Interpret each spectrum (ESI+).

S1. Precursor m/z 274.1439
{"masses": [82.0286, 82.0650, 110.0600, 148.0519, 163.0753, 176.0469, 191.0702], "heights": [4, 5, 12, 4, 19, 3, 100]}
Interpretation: The ion is C16H20NO3+. Class: Cinnamic acids and derivatives. Estimated probability 1.00. Retention time: 518 s.
Peak formulas, by exact mass: m/z 82.0286 C4H4NO+ | m/z 82.0650 C5H8N+ | m/z 110.0600 C6H8NO+ | m/z 163.0753 C10H11O2+ | m/z 191.0702 C11H11O3+ (loss of C5H9N)

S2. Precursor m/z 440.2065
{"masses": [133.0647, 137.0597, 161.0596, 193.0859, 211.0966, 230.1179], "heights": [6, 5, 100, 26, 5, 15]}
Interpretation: The ion is C25H30NO6+. Estimated probability 0.99. Retention time: 519 s.
Peak formulas, by exact mass: m/z 133.0647 C9H9O+ | m/z 137.0597 C8H9O2+ | m/z 161.0596 C10H9O2+ | m/z 193.0859 C11H13O3+ | m/z 211.0966 C11H15O4+ | m/z 230.1179 C14H16NO2+

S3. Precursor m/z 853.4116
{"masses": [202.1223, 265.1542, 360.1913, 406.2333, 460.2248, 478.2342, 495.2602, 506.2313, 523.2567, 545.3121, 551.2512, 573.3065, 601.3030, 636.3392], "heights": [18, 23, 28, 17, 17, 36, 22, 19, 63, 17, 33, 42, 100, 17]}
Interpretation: Unassigned. Retention time: 520 s.

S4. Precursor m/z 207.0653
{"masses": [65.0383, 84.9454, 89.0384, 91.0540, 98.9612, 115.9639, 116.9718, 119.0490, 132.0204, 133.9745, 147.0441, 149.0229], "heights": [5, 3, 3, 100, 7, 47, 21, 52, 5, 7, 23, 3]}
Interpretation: [M+H-H2O]+ of C11H12O5: Sinapic acid, COc1cc(C=CC(=O)O)cc(OC)c1O. Class: Cinnamic acids and derivatives. Estimated probability 0.90. Retention time: 520 s.
Chance of each structure for C11H12O5 [M+H-H2O]+: Sinapic acid, COc1cc(C=CC(=O)O)cc(OC)c1O, p=90% | other, p=10%
Peak formulas, by exact mass: m/z 65.0383 C5H5+ | m/z 91.0540 C7H7+ benzyl/tropylium | m/z 119.0490 C8H7O+ (loss of C3H4O3) | m/z 147.0441 C9H7O2+ coumaroyl acylium

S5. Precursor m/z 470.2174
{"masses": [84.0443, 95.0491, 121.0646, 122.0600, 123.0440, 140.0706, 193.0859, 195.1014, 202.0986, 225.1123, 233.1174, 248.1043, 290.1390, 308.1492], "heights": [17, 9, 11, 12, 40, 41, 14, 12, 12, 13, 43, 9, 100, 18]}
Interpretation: Tentative composition C26H32NO7+. Estimated probability 0.77. Retention time: 521 s.
Peak formulas, by exact mass: m/z 84.0443 C4H6NO+ | m/z 95.0491 C6H7O+ | m/z 121.0646 C8H9O+ | m/z 122.0600 C7H8NO+ | m/z 123.0440 C7H7O2+ | m/z 140.0706 C7H10NO2+ | m/z 193.0859 C11H13O3+ | m/z 195.1014 C11H15O3+ | m/z 202.0986 C13H14O2+• | m/z 225.1123 C12H17O4+ | m/z 233.1174 C14H17O3+ | m/z 290.1390 C16H20NO4+ | m/z 308.1492 C16H22NO5+

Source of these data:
Source: Piper
Acquired on: Orbitrap ID-X
Preparation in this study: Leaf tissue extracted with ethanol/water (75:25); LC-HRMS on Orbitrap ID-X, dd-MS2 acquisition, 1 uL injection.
Run details: material: leaf; method: LC-HRMS Orbitrap ID-X, dd-MS2, 1 uL injection; extract: ethanol/water 75:25
Study: Piper Plants LC-HRMS Screening
